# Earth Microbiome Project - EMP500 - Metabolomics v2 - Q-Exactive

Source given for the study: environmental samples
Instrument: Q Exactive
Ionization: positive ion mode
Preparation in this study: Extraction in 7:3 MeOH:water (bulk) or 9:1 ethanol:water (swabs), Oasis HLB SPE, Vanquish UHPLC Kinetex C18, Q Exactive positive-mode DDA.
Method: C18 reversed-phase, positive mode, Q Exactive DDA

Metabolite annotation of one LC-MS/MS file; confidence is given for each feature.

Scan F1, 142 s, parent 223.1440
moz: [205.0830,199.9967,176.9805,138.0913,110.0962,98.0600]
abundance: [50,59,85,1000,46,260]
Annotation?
Assigned ions: 138.0913 C8H12NO+, 110.0962 C7H12N+, 98.0600 C5H8NO+. The ion is C12H19N2O2+.

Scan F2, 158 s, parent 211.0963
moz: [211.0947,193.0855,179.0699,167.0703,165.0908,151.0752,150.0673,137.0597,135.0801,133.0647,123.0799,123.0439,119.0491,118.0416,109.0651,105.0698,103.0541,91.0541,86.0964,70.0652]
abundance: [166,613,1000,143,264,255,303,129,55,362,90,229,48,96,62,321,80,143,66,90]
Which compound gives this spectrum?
The ion is C11H15O4+.

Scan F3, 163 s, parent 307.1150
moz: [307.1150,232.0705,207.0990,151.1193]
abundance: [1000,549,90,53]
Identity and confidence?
The ion is C14H20NaO6+.

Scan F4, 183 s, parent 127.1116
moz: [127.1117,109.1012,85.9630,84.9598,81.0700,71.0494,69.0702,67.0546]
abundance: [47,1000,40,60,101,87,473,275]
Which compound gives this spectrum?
Main product ions: 109.1012 C8H13+, 81.0700 C6H9+, 71.0494 C4H7O+, 69.0702 C5H9+, 67.0546 C5H7+. C8H15O+; most likely C8H14O as [M+H]+. No structure assigned.

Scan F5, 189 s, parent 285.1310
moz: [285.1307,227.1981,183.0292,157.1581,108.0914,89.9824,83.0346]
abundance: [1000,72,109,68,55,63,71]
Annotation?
No confident match or formula.

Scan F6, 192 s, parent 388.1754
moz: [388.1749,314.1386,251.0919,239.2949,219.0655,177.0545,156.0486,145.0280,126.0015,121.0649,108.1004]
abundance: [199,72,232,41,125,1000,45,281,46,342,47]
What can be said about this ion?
The ion is C21H26NO6+. Class: Cinnamic acids and derivatives.

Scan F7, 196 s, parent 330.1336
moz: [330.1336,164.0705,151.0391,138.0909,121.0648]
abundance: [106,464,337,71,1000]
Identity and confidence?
C18H20NO5+; most likely C18H19NO5 as [M+H]+. No structure assigned.

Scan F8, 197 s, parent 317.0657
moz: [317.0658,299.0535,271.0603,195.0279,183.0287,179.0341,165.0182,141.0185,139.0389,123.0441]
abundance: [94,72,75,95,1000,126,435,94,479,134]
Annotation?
Main product ions: 183.0287 C8H7O5+, 165.0182 C8H5O4+, 139.0389 C7H7O3+. The ion is C16H13O7+.

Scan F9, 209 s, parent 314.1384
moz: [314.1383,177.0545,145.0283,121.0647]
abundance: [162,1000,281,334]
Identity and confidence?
Fragment formulas: 177.0545 C10H9O3+, 121.0647 C8H9O+. [M+H]+, C18H19NO4, COc1cc(C=CC(=O)NCCc2ccc(O)cc2)ccc1O, feruloyltyramine [level 2] A positional isomer or stereoisomer could give the same spectrum. (Benzenoids > Phenols)

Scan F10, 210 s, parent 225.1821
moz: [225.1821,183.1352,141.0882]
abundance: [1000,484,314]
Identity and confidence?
C10H21N6+; most likely C10H20N6 as [M+H]+. No structure assigned. Class: Triazines.
Chance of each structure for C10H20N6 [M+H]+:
- 0.47 CNc1nc(NC(C)C)nc(NC(C)C)n1
- 0.12 CCNc1nc(NCC)nc(NC(C)C)n1
- 0.41 something else

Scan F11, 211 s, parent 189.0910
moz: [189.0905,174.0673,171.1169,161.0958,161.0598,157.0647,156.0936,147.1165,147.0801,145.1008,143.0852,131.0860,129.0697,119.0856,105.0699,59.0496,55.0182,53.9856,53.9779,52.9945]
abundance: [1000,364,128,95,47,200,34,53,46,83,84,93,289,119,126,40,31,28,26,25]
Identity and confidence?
The ion is C12H13O2+.

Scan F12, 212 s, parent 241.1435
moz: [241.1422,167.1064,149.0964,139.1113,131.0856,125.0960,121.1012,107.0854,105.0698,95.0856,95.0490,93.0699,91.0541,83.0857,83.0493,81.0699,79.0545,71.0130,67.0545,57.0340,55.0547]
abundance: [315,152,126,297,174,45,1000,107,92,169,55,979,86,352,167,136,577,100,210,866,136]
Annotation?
The ion is C13H21O4+.

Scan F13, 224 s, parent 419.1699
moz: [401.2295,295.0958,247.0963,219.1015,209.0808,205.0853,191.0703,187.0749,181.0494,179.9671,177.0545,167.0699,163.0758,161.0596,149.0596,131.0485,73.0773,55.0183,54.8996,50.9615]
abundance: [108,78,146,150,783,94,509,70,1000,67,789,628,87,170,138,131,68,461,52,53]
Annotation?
The ion is C22H27O8+.
Chance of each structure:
- 0.13 syringaresinol, COc1cc(C2OCC3C(c4cc(OC)c(O)c(OC)c4)OCC23)cc(OC)c1O as [M+H]+
- 0.04 COc1cc(C(O)C(CO)Oc2c(OC)cc(C=CCO)cc2OC)cc(OC)c1O as [M+H-H2O]+
- 0.04 COc1cc(C2OC(c3cc(OC)c(O)c(OC)c3)C(CO)C2CO)cc(OC)c1O as [M+H-H2O]+
- 0.79 something else

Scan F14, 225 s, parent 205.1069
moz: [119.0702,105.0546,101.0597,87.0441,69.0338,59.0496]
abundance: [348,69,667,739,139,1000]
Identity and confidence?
Fragment formulas: 119.0702 C5H11O3+, 105.0546 C4H9O3+, 101.0597 C5H9O2+, 87.0441 C4H7O2+, 69.0338 C4H5O+, 59.0496 C3H7O+. C9H17O5+; most likely C9H16O5 as [M+H]+. No structure assigned.
Chance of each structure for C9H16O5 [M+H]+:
- 0.11 [(2R)-4-methoxy-4-oxobutan-2-yl] (3R)-3-hydroxybutanoate, COC(=O)CC(C)OC(=O)CC(C)O (in silico)
- 0.89 something else

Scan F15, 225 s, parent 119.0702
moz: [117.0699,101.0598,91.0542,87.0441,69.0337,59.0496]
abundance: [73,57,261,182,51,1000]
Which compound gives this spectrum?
C5H11O3+; most likely C5H10O3 as [M+H]+. No structure assigned.
Chance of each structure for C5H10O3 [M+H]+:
- 0.12 COC(=O)CC(C)O
- 0.10 3-hydroxypentanoic acid, CCC(O)CC(=O)O
- 0.05 3-methoxybutanoic acid, COC(C)CC(=O)O
- 0.73 something else

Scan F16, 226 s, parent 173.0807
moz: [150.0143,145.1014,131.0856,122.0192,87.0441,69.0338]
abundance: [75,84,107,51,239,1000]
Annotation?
Fragment formulas: 87.0441 C4H7O2+, 69.0338 C4H5O+. The ion is C8H13O4+.

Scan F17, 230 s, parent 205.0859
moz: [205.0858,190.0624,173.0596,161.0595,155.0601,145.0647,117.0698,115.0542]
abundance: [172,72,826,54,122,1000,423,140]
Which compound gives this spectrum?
The ion is C12H13O3+. Class: Naphthalenes.

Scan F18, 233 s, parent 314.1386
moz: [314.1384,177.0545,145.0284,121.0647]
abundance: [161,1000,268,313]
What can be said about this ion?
feruloyltyramine, C18H19NO4, [M+H]+, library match (level 2). SMILES COc1cc(C=CC(=O)NCCc2ccc(O)cc2)ccc1O Stereochemistry is not determined. Belongs to Phenols.

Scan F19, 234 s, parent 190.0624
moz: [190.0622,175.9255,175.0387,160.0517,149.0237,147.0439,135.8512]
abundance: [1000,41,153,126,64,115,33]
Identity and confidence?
Unknown.

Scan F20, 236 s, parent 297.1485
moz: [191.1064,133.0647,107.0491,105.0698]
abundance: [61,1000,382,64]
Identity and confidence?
The ion is C19H21O3+.
